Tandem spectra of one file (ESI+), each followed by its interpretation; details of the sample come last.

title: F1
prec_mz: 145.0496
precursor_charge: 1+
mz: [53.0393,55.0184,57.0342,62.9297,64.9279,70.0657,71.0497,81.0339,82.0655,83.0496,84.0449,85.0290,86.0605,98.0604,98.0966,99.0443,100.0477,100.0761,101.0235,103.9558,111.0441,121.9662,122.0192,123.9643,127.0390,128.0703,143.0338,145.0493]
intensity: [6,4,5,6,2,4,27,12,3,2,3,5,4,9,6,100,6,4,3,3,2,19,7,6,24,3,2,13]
ann: ["C4H5+ (loss of C2H4O4)","C3H3O+ (loss of C3H6O3)","C3H5O+ (loss of C3H4O3)",null,null,null,"C4H7O+ (loss of C2H2O3)","C5H5O+ (loss of CH2O2 + H2O)",null,null,null,"C4H5O2+ (loss of C2H4O2)",null,null,null,"C5H7O2+ (loss of CH2O2)",null,null,null,null,null,null,null,null,"C6H7O3+ (loss of H2O)",null,null,"C6H9O4+ precursor"]
Result: The ion is C6H9O4+. Retention time: 6.1 min.

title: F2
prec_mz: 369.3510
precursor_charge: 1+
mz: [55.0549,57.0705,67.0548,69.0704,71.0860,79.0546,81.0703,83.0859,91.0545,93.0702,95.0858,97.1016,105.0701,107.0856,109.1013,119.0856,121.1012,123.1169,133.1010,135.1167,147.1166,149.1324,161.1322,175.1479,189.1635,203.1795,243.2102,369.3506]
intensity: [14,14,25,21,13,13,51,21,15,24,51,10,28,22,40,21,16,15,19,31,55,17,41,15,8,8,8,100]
ann: ["C4H7+","C4H9+","C5H7+","C5H9+","C5H11+","C6H7+","C6H9+","C6H11+","C7H7+","C7H9+","C7H11+","C7H13+","C8H9+","C8H11+","C8H13+","C9H11+","C9H13+","C9H15+","C10H13+","C10H15+","C11H15+","C11H17+","C12H17+","C13H19+ (loss of C14H26)","C14H21+ (loss of C13H24)","C15H23+ (loss of C12H22)","C18H27+ (loss of C9H18)","C27H45+ precursor"]
Result: The ion is C27H45+. Retention time: 6.1 min.

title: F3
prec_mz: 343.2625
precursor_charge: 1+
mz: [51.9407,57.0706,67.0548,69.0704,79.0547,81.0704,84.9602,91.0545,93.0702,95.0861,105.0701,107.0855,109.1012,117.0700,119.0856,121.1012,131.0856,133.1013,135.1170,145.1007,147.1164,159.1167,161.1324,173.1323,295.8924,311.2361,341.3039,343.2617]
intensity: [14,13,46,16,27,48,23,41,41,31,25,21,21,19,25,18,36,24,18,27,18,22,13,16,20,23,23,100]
ann: [null,"C4H9+","C5H7+","C5H9+","C6H7+","C6H9+",null,"C7H7+","C7H9+","C7H11+","C8H9+","C8H11+","C8H13+","C9H9+","C9H11+","C9H13+","C10H11+","C10H13+","C10H15+","C11H13+ (loss of C12H22O2)","C11H15+ (loss of C12H20O2)","C12H15+ (loss of C11H20O2)","C12H17+ (loss of C11H18O2)","C13H17+ (loss of C10H18O2)",null,"C22H31O+ (loss of CH4O)",null,"C23H35O2+ precursor"]
Result: The ion is C23H35O2+. Retention time: 6.2 min.

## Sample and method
Species: Mus musculus
Acquired on: Q Exactive Plus
This injection: time: 17 days after infection; health: acute Chagas disease; material: liver; treatment: infected, vehicle (water); method: C8 column, positive mode, Q Exactive Plus; strain: C3H/HeJ
Project: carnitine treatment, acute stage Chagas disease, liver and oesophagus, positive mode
